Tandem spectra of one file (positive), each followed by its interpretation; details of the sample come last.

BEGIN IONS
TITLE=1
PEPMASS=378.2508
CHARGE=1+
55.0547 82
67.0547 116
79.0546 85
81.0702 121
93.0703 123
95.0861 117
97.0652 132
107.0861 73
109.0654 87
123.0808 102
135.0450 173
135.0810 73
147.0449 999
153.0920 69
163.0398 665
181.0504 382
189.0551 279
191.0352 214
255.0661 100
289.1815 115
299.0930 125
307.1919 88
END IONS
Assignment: Likely formula C18H32O7 ([M+NH4]+, ion C18H36NO7+). Estimated probability 0.90. RT 275 s.
Assigned peaks: 55.0547 C4H7+; 67.0547 C5H7+; 79.0546 C6H7+; 81.0702 C6H9+; 93.0703 C7H9+; 95.0861 C7H11+; 97.0652 C6H9O+; 107.0861 C8H11+; 109.0654 C7H9O+; 123.0808 C8H11O+; 135.0450 C8H7O2+; 135.0810 C9H11O+; 147.0449 C9H7O2+; 153.0920 C9H13O2+; 163.0398 C9H7O3+; 181.0504 C9H9O4+; 189.0551 C11H9O3+; 289.1815 C18H25O3+; 307.1919 C18H27O4+

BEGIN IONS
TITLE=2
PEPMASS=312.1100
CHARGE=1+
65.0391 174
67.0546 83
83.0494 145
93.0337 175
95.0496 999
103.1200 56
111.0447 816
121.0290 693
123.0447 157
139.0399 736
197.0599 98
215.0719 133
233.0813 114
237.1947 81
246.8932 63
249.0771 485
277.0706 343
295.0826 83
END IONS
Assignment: Likely formula C14H14O7 ([M+NH4]+, ion C14H18NO7+). Estimated probability 0.97. RT 276 s.
Assigned peaks: 65.0391 C5H5+; 67.0546 C5H7+; 83.0494 C5H7O+; 93.0337 C6H5O+; 95.0496 C6H7O+; 111.0447 C6H7O2+; 121.0290 C7H5O2+; 123.0447 C7H7O2+; 139.0399 C7H7O3+; 197.0599 C13H9O2+; 215.0719 C13H11O3+; 233.0813 C13H13O4+; 249.0771 C13H13O5+; 277.0706 C14H13O6+; 295.0826 C14H15O7+

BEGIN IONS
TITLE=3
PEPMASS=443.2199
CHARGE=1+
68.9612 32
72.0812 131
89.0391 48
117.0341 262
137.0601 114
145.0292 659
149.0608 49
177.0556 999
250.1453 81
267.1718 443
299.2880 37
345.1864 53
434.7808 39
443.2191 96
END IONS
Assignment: Ion formula C24H31N2O6+; adduct and structure open. Class: Cinnamic acids and derivatives. Estimated probability 1.00. RT 289 s.
Assigned peaks: 72.0812 C4H10N+; 89.0391 C7H5+; 117.0341 C8H5O+; 137.0601 C8H9O2+; 145.0292 C9H5O2+; 149.0608 C9H9O2+; 177.0556 C10H9O3+; 250.1453 C14H20NO3+; 267.1718 C14H23N2O3+; 443.2191 C24H31N2O6+ (precursor)

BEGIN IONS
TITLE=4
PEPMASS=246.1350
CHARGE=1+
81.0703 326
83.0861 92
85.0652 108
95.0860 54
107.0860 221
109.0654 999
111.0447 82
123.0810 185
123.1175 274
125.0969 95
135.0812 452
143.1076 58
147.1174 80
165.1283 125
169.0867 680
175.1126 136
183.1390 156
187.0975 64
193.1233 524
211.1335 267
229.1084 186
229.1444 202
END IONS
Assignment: Likely formula C11H16O5 ([M+NH4]+, ion C11H20NO5+). Estimated probability 0.98. RT 290 s.
Assigned peaks: 81.0703 C6H9+; 83.0861 C6H11+; 85.0652 C5H9O+; 95.0860 C7H11+; 107.0860 C8H11+; 109.0654 C7H9O+; 111.0447 C6H7O2+; 123.0810 C8H11O+; 123.1175 C9H15+; 125.0969 C8H13O+; 135.0812 C9H11O+; 143.1076 C8H15O2+; 169.0867 C9H13O3+; 187.0975 C9H15O4+; 229.1084 C11H17O5+

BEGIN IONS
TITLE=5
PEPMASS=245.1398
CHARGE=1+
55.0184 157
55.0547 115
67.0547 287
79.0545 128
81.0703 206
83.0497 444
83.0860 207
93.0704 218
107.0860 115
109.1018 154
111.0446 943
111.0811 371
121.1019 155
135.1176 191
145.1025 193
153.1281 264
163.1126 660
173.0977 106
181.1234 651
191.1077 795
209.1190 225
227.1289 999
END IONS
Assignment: Likely formula C12H20O5 ([M+H]+, ion C12H21O5+). Estimated probability 0.96. RT 292 s.
Assigned peaks: 55.0184 C3H3O+; 55.0547 C4H7+; 67.0547 C5H7+; 79.0545 C6H7+; 81.0703 C6H9+; 83.0497 C5H7O+; 83.0860 C6H11+; 93.0704 C7H9+; 107.0860 C8H11+; 109.1018 C8H13+; 111.0446 C6H7O2+; 111.0811 C7H11O+; 121.1019 C9H13+; 135.1176 C10H15+; 145.1025 C11H13+; 153.1281 C10H17O+; 163.1126 C11H15O+; 173.0977 C12H13O+; 181.1234 C11H17O2+; 191.1077 C12H15O2+; 209.1190 C12H17O3+; 227.1289 C12H19O4+
Structure candidates for C12H20O5 [M+H]+, most likely first: 4-Oxododecanedioic acid, O=C(O)CCCCCCCC(=O)CCC(=O)O 0.18; none of these 0.82

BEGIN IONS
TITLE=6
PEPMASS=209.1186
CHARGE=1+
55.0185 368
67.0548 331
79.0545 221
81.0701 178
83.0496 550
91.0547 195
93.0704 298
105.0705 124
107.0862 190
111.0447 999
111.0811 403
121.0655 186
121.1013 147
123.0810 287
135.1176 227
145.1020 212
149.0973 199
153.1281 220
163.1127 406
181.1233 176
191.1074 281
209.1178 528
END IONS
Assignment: Ion formula C12H17O3+; adduct and structure open. Estimated probability 1.00. RT 293 s.
Assigned peaks: 55.0185 C3H3O+; 67.0548 C5H7+; 79.0545 C6H7+; 81.0701 C6H9+; 83.0496 C5H7O+; 91.0547 C7H7+; 93.0704 C7H9+; 105.0705 C8H9+; 107.0862 C8H11+; 111.0447 C6H7O2+; 111.0811 C7H11O+; 121.0655 C8H9O+; 121.1013 C9H13+; 123.0810 C8H11O+; 135.1176 C10H15+; 145.1020 C11H13+; 149.0973 C10H13O+; 153.1281 C10H17O+; 163.1127 C11H15O+; 181.1233 C11H17O2+; 191.1074 C12H15O2+; 209.1178 C12H17O3+ (precursor)

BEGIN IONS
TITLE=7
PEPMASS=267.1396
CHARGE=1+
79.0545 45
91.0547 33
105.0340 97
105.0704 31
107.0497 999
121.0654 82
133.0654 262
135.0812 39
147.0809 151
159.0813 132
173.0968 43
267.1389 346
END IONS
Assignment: Best ion formula, uncertain: C18H19O2+. Estimated probability 0.80. RT 296 s.
Assigned peaks: 79.0545 C6H7+; 105.0340 C7H5O+; 107.0497 C7H7O+; 121.0654 C8H9O+; 133.0654 C9H9O+; 147.0809 C10H11O+; 159.0813 C11H11O+; 173.0968 C12H13O+; 267.1389 C18H19O2+ (precursor)

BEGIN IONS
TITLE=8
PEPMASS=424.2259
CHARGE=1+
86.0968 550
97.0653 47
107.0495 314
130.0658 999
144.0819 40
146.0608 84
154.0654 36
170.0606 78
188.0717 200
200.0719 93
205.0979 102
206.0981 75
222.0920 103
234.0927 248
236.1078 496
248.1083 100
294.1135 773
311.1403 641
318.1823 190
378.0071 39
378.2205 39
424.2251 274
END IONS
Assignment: Likely formula C24H29N3O4 ([M+H]+, ion C24H30N3O4+). Class: Carboxylic acids and derivatives. Estimated probability 0.96. RT 297 s.
Assigned peaks: 86.0968 C5H12N+; 97.0653 C6H9O+; 107.0495 C7H7O+; 130.0658 C9H8N+; 144.0819 C10H10N+; 146.0608 C9H8NO+; 170.0606 C11H8NO+; 188.0717 C11H10NO2+; 200.0719 C12H10NO2+; 205.0979 C11H13N2O2+; 206.0981 C15H12N+; 222.0920 C15H12NO+; 234.0927 C16H12NO+; 236.1078 C16H14NO+; 248.1083 C17H14NO+; 294.1135 C18H16NO3+; 311.1403 C18H19N2O3+; 318.1823 C17H24N3O3+; 424.2251 C24H30N3O4+ (precursor)

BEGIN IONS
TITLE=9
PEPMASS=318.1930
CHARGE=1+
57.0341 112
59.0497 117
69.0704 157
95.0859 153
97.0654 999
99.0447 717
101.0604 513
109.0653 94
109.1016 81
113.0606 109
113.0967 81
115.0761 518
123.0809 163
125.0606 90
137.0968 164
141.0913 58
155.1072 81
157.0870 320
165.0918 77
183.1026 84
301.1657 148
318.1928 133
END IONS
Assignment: Ion formula C15H28NO6+; adduct and structure open. Estimated probability 0.98. RT 312 s.
Assigned peaks: 57.0341 C3H5O+; 59.0497 C3H7O+; 69.0704 C5H9+; 95.0859 C7H11+; 97.0654 C6H9O+; 99.0447 C5H7O2+; 101.0604 C5H9O2+; 109.0653 C7H9O+; 109.1016 C8H13+; 113.0606 C6H9O2+; 113.0967 C7H13O+; 115.0761 C6H11O2+; 123.0809 C8H11O+; 125.0606 C7H9O2+; 137.0968 C9H13O+; 141.0913 C8H13O2+; 155.1072 C9H15O2+; 157.0870 C8H13O3+; 165.0918 C10H13O2+; 183.1026 C10H15O3+; 301.1657 C15H25O6+; 318.1928 C15H28NO6+ (precursor)

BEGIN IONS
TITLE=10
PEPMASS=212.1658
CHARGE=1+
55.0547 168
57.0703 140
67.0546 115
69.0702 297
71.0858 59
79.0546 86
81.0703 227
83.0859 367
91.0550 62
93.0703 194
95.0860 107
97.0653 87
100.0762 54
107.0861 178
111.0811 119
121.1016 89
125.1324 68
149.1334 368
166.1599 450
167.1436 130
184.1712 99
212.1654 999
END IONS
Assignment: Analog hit: Dodecanedioic acid | O=C(O)CCCCCCCCCCC(=O)O | [M+H-H2O]+ | delta -0.9840 | +HN -O. Ion formula C12H22NO2+. The scaffold is a hypothesis. RT 314 s.
Assigned peaks: 55.0547 C4H7+; 57.0703 C4H9+; 67.0546 C5H7+; 69.0702 C5H9+; 71.0858 C5H11+; 79.0546 C6H7+; 81.0703 C6H9+; 83.0859 C6H11+; 91.0550 C7H7+; 93.0703 C7H9+; 95.0860 C7H11+; 97.0653 C6H9O+; 107.0861 C8H11+; 111.0811 C7H11O+; 121.1016 C9H13+; 125.1324 C9H17+; 149.1334 C11H17+; 166.1599 C11H20N+; 167.1436 C11H19O+; 212.1654 C12H22NO2+ (precursor)

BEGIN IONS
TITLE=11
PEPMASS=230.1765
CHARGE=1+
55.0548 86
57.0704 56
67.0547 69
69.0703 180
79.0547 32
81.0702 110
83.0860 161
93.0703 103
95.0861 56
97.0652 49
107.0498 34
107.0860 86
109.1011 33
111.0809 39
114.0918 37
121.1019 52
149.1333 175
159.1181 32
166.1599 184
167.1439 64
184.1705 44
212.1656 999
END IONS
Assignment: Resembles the [M+H]+ spectrum of Dodecanedioic acid (O=C(O)CCCCCCCCCCC(=O)O, m/z 231.1591); the precursor differs by +HN -O. Formula C12H23NO3, [M+H]+. The link is tentative. RT 314 s.
Assigned peaks: 55.0548 C4H7+; 57.0704 C4H9+; 67.0547 C5H7+; 69.0703 C5H9+; 79.0547 C6H7+; 81.0702 C6H9+; 83.0860 C6H11+; 93.0703 C7H9+; 95.0861 C7H11+; 97.0652 C6H9O+; 107.0860 C8H11+; 109.1011 C8H13+; 111.0809 C7H11O+; 114.0918 C6H12NO+; 121.1019 C9H13+; 149.1333 C11H17+; 159.1181 C12H15+; 166.1599 C11H20N+; 167.1439 C11H19O+; 184.1705 C11H22NO+; 212.1656 C12H22NO2+

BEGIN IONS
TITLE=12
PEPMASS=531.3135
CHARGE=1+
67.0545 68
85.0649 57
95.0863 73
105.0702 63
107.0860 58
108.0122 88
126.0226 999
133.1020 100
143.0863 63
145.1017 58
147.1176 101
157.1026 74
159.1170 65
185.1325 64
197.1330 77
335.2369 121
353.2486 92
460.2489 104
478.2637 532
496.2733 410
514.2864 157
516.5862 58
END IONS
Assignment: Likely formula C26H43NO7S ([M+NH4]+, ion C26H47N2O7S+). Class: Steroids and steroid derivatives. Estimated probability 0.94. RT 316 s.
Assigned peaks: 67.0545 C5H7+; 85.0649 C5H9O+; 95.0863 C7H11+; 105.0702 C8H9+; 107.0860 C8H11+; 108.0122 C2H6NO2S+; 126.0226 C2H8NO3S+; 133.1020 C10H13+; 143.0863 C11H11+; 145.1017 C11H13+; 147.1176 C11H15+; 157.1026 C12H13+; 159.1170 C12H15+; 185.1325 C14H17+; 197.1330 C15H17+; 460.2489 C23H40O7S+•; 478.2637 C26H40NO5S+; 496.2733 C26H42NO6S+; 514.2864 C26H44NO7S+
Structure candidates for C26H43NO7S [M+NH4]+, most likely first: 7-oxo-taurodeoxycholate, CC(CCC(=O)NCCS(=O)(=O)O)C1CCC2C3C(=O)CC4CC(O)CCC4(C)C3CC(O)C12C 0.17; CC(CCC(=O)NCCS(=O)(=O)O)C1CCC2C3C(=O)C(O)C4CC(O)CCC4(C)C3CCC12C (in silico) 0.09; none of these 0.74

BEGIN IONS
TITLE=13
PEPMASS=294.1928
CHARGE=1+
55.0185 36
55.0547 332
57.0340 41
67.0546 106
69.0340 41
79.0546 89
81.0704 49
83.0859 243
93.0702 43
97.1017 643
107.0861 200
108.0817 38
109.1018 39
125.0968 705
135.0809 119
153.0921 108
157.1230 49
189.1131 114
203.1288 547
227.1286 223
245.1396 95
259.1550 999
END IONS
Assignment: Likely formula C13H24O6 ([M+NH4]+, ion C13H28NO6+). Estimated probability 1.00. RT 316 s.
Assigned peaks: 55.0547 C4H7+; 57.0340 C3H5O+; 67.0546 C5H7+; 69.0340 C4H5O+; 79.0546 C6H7+; 81.0704 C6H9+; 83.0859 C6H11+; 93.0702 C7H9+; 97.1017 C7H13+; 107.0861 C8H11+; 125.0968 C8H13O+; 135.0809 C9H11O+; 153.0921 C9H13O2+; 157.1230 C9H17O2+; 189.1131 C9H17O4+; 203.1288 C10H19O4+; 227.1286 C12H19O4+; 245.1396 C12H21O5+; 259.1550 C13H23O5+
Structure candidates for C13H24O6 [M+NH4]+, most likely first: 9-O-(2,3-dihydroxypropyl) 1-O-methyl nonanedioate, COC(=O)CCCCCCCC(=O)OCC(O)CO (in silico) 0.09; COC(=O)CCCCCCCC(=O)OC(CO)CO (in silico) 0.03; none of these 0.88

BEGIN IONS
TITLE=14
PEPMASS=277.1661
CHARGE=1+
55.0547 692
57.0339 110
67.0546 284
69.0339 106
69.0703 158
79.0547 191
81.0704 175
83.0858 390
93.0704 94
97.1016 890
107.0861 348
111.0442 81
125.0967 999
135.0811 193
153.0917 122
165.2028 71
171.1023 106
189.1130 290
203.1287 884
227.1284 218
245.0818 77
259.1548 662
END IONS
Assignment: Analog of Azelaic acid (O=C(O)CCCCCCCC(=O)O); mass difference +88.0524, +C4H8O2. Likely C13H24O6, observed as [M+H]+. The formula is firmer than the structure. RT 317 s.
Assigned peaks: 55.0547 C4H7+; 57.0339 C3H5O+; 67.0546 C5H7+; 69.0339 C4H5O+; 69.0703 C5H9+; 79.0547 C6H7+; 81.0704 C6H9+; 83.0858 C6H11+; 93.0704 C7H9+; 97.1016 C7H13+; 107.0861 C8H11+; 125.0967 C8H13O+; 135.0811 C9H11O+; 171.1023 C9H15O3+; 189.1130 C9H17O4+; 259.1548 C13H23O5+

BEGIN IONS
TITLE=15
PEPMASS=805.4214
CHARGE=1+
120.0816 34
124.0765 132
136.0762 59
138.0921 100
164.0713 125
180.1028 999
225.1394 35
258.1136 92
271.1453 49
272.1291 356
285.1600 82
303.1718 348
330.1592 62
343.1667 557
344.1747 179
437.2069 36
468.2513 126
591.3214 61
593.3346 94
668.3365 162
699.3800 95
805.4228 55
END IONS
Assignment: Unassigned. RT 317 s.

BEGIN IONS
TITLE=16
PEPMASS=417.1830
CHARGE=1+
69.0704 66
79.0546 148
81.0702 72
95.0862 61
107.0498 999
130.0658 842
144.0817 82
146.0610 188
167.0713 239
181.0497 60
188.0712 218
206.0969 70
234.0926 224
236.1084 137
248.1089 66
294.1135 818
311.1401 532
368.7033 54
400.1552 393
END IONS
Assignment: Likely formula C25H24N2O4 ([M+H]+, ion C25H25N2O4+). Estimated probability 0.97. RT 323 s.
Assigned peaks: 69.0704 C5H9+; 79.0546 C6H7+; 81.0702 C6H9+; 95.0862 C7H11+; 107.0498 C7H7O+; 130.0658 C9H8N+; 144.0817 C10H10N+; 146.0610 C9H8NO+; 167.0713 C9H11O3+; 181.0497 C9H9O4+; 188.0712 C11H10NO2+; 206.0969 C15H12N+; 234.0926 C16H12NO+; 236.1084 C16H14NO+; 248.1089 C17H14NO+; 294.1135 C18H16NO3+; 311.1401 C18H19N2O3+; 400.1552 C25H22NO4+

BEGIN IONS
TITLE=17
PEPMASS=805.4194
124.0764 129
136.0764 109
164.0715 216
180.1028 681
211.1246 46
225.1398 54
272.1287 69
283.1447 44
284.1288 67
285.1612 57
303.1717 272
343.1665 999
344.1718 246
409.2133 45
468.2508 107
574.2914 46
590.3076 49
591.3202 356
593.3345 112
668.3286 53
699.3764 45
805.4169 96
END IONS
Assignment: No confident match or formula. RT 324 s.

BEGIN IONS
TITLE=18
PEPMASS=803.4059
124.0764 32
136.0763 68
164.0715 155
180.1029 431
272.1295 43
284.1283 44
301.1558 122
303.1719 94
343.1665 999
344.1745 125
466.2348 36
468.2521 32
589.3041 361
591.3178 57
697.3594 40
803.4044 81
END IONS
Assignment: Not annotated. RT 325 s.

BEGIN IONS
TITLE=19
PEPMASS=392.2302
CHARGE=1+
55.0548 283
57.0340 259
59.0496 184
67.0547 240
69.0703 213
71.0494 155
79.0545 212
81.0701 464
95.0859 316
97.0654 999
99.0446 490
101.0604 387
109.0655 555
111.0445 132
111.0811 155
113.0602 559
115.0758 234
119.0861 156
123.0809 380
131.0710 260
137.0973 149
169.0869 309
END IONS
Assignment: Likely formula C18H30O8 ([M+NH4]+, ion C18H34NO8+). Estimated probability 0.96. RT 327 s.
Assigned peaks: 55.0548 C4H7+; 57.0340 C3H5O+; 59.0496 C3H7O+; 67.0547 C5H7+; 69.0703 C5H9+; 71.0494 C4H7O+; 79.0545 C6H7+; 81.0701 C6H9+; 95.0859 C7H11+; 97.0654 C6H9O+; 99.0446 C5H7O2+; 101.0604 C5H9O2+; 109.0655 C7H9O+; 111.0445 C6H7O2+; 111.0811 C7H11O+; 113.0602 C6H9O2+; 115.0758 C6H11O2+; 119.0861 C9H11+; 123.0809 C8H11O+; 131.0710 C6H11O3+; 137.0973 C9H13O+; 169.0869 C9H13O3+
Structure candidates for C18H30O8 [M+NH4]+, most likely first: CC(OCC1CO1)C(OCC1CO1)C(OCC1CO1)C(C)OCC1CO1 0.07; C(OCC(COCC1CO1)C(COCC1CO1)COCC1CO1)C1CO1 0.04; none of these 0.89

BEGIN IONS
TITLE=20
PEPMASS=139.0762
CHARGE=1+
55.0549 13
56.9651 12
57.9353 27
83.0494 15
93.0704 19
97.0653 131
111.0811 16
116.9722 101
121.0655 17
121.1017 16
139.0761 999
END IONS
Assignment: Ion formula C8H11O2+; adduct and structure open. Estimated probability 1.00. RT 329 s.
Assigned peaks: 55.0549 C4H7+; 83.0494 C5H7O+; 93.0704 C7H9+; 97.0653 C6H9O+; 111.0811 C7H11O+; 121.0655 C8H9O+; 139.0761 C8H11O2+ (precursor)

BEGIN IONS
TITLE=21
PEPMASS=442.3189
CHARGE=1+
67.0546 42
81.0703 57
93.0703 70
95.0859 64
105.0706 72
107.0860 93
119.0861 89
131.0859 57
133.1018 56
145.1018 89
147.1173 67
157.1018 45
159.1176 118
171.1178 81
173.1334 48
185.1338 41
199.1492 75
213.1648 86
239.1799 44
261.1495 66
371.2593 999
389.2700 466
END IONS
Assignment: Ion formula C24H44NO6+; adduct and structure open. Class: Steroids and steroid derivatives. Estimated probability 1.00. RT 333 s.
Assigned peaks: 67.0546 C5H7+; 81.0703 C6H9+; 93.0703 C7H9+; 95.0859 C7H11+; 105.0706 C8H9+; 107.0860 C8H11+; 119.0861 C9H11+; 131.0859 C10H11+; 133.1018 C10H13+; 145.1018 C11H13+; 147.1173 C11H15+; 157.1018 C12H13+; 159.1176 C12H15+; 171.1178 C13H15+; 173.1334 C13H17+; 185.1338 C14H17+; 199.1492 C15H19+; 213.1648 C16H21+; 239.1799 C18H23+; 371.2593 C24H35O3+; 389.2700 C24H37O4+

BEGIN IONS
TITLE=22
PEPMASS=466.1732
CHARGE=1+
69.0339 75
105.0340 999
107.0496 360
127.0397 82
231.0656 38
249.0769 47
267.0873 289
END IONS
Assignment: Likely formula C22H24O10 ([M+NH4]+, ion C22H28NO10+). Estimated probability 0.93. RT 338 s.
Assigned peaks: 69.0339 C4H5O+; 105.0340 C7H5O+; 107.0496 C7H7O+; 127.0397 C6H7O3+; 249.0769 C13H13O5+; 267.0873 C13H15O6+

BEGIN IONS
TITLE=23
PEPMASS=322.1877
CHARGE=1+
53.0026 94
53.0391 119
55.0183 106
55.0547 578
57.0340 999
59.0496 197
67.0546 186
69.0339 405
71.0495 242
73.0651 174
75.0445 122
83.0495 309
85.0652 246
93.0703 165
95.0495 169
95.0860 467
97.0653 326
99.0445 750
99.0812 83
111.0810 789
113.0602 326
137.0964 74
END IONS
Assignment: Likely formula C14H24O7 ([M+NH4]+, ion C14H28NO7+). Estimated probability 0.96. RT 339 s.
Assigned peaks: 53.0026 C3HO+; 53.0391 C4H5+; 55.0183 C3H3O+; 55.0547 C4H7+; 57.0340 C3H5O+; 59.0496 C3H7O+; 67.0546 C5H7+; 69.0339 C4H5O+; 71.0495 C4H7O+; 73.0651 C4H9O+; 75.0445 C3H7O2+; 83.0495 C5H7O+; 85.0652 C5H9O+; 93.0703 C7H9+; 95.0495 C6H7O+; 95.0860 C7H11+; 97.0653 C6H9O+; 99.0445 C5H7O2+; 99.0812 C6H11O+; 111.0810 C7H11O+; 113.0602 C6H9O2+; 137.0964 C9H13O+
Structure candidates for C14H24O7 [M+NH4]+, most likely first: OCC(COCC1CO1)(COCC1CO1)COCC1CO1 0.07; 1,2,4-tris(oxiran-2-ylmethoxy)pentan-3-ol, CC(OCC1CO1)C(O)C(COCC1CO1)OCC1CO1 0.03; none of these 0.90

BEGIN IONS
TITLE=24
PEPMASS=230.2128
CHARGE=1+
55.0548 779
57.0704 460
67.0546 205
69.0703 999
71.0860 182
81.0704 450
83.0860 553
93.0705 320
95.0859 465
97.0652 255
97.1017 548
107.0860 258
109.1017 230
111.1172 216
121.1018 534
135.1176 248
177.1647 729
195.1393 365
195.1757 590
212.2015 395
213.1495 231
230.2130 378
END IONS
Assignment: Likely formula C13H27NO2 ([M+H]+, ion C13H28NO2+). Class: Fatty Acyls. Estimated probability 0.81. RT 340 s.
Assigned peaks: 55.0548 C4H7+; 57.0704 C4H9+; 67.0546 C5H7+; 69.0703 C5H9+; 71.0860 C5H11+; 81.0704 C6H9+; 83.0860 C6H11+; 93.0705 C7H9+; 95.0859 C7H11+; 97.0652 C6H9O+; 97.1017 C7H13+; 107.0860 C8H11+; 109.1017 C8H13+; 111.1172 C8H15+; 121.1018 C9H13+; 135.1176 C10H15+; 177.1647 C13H21+; 195.1757 C13H23O+; 212.2015 C13H26NO+; 230.2130 C13H28NO2+ (precursor)
Structure candidates for C13H27NO2 [M+H]+, most likely first: NC(=O)CCCCCCCCCCCCO (in silico) 0.07; 13-amino-tridecanoic acid, NCCCCCCCCCCCCC(=O)O 0.05; 12-aminotridecanoic acid, CC(N)CCCCCCCCCCC(=O)O 0.05; none of these 0.83

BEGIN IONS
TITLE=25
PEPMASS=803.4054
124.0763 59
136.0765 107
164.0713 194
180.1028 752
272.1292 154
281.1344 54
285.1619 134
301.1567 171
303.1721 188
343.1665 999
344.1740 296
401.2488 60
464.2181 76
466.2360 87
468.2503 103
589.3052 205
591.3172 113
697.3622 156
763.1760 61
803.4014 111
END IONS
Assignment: Unknown. RT 343 s.

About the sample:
Organism or sample type: Mus musculus
Acquired on: Q Exactive
Data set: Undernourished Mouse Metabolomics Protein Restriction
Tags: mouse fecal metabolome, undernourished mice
